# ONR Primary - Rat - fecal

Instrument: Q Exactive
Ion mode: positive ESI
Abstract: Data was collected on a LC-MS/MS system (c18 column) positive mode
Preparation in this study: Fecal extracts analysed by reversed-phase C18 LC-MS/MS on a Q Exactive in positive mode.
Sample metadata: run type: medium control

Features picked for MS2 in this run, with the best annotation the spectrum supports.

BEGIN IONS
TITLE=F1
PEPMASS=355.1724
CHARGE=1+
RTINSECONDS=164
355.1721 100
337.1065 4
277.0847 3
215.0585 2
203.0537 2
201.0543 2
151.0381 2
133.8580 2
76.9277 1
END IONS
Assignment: Unknown.

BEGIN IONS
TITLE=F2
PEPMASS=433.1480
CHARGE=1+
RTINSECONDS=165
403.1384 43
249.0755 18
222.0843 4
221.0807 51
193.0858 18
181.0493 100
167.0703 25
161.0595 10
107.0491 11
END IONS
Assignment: Ion C22H25O9+, likely [M+H]+ of C22H24O9; structure open. Estimated probability 0.86.
Fragment ions: 403.1384 = C21H23O8+; 249.0755 = C13H13O5+; 221.0807 = C12H13O4+; 193.0858 = C11H13O3+; 181.0493 = C9H9O4+; 167.0703 = C9H11O3+; 161.0595 = C10H9O2+; 107.0491 = C7H7O+
Chance of each structure for C22H24O9 [M+H]+: C=C(C(=O)c1cc(OC)c(O)c(OC)c1)C(CO)C(=O)c1cc(OC)c(O)c(OC)c1 18%; COc1cc(C2OC(=O)C3C(c4cc(OC)c(O)c(OC)c4)OCC23)cc(OC)c1O (in silico) 9%; not listed 73%

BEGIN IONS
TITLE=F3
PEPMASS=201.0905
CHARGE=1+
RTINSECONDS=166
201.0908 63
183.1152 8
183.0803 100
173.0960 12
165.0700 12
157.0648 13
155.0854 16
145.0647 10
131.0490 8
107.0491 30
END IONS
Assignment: Ion formula C13H13O2+; adduct and structure open. Estimated probability 1.00.
Fragment ions: 201.0908 = C13H13O2+ (precursor); 183.0803 = C13H11O+; 173.0960 = C12H13O+; 165.0700 = C13H9+; 157.0648 = C11H9O+; 155.0854 = C12H11+; 145.0647 = C10H9O+; 131.0490 = C9H7O+; 107.0491 = C7H7O+

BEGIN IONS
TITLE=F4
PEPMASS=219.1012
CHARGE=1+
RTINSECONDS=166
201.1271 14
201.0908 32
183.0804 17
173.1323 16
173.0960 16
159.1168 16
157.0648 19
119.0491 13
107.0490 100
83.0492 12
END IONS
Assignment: Ion formula C13H15O3+; adduct and structure open. Estimated probability 0.99.
Fragment ions: 201.0908 = C13H13O2+; 183.0804 = C13H11O+; 173.0960 = C12H13O+; 157.0648 = C11H9O+; 119.0491 = C8H7O+; 107.0490 = C7H7O+; 83.0492 = C5H7O+

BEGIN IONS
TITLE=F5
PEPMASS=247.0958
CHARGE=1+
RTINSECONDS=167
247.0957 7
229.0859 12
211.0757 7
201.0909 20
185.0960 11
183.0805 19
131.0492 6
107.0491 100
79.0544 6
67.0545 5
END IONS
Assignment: Ion C14H15O4+, likely [M+H]+ of C14H14O4; structure open. Estimated probability 0.98.
Fragment ions: 247.0957 = C14H15O4+ (precursor); 229.0859 = C14H13O3+; 211.0757 = C14H11O2+; 201.0909 = C13H13O2+; 185.0960 = C13H13O+; 183.0805 = C13H11O+; 131.0492 = C9H7O+; 107.0491 = C7H7O+; 79.0544 = C6H7+; 67.0545 = C5H7+

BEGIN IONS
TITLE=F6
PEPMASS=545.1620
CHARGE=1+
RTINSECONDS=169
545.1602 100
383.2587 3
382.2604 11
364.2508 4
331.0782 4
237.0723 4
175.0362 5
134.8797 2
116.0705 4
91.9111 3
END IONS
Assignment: No annotation.

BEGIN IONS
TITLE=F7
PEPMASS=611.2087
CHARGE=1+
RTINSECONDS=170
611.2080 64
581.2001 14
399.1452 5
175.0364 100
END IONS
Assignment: Ion C30H36NaO12+, likely [M+Na]+ of C30H36O12; structure open. Estimated probability 0.97.
Fragment ions: 611.2080 = C30H36NaO12+ (precursor); 581.2001 = C29H34NaO11+; 175.0364 = C8H8NaO3+

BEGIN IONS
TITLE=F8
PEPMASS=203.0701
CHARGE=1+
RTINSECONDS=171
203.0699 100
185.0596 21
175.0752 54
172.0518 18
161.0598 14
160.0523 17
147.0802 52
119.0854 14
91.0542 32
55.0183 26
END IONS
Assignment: Ion formula C12H11O3+; adduct and structure open. Estimated probability 1.00.
Fragment ions: 203.0699 = C12H11O3+ (precursor); 185.0596 = C12H9O2+; 175.0752 = C11H11O2+; 172.0518 = C11H8O2+•; 161.0598 = C10H9O2+; 160.0523 = C10H8O2+•; 147.0802 = C10H11O+; 119.0854 = C9H11+; 91.0542 = C7H7+; 55.0183 = C3H3O+
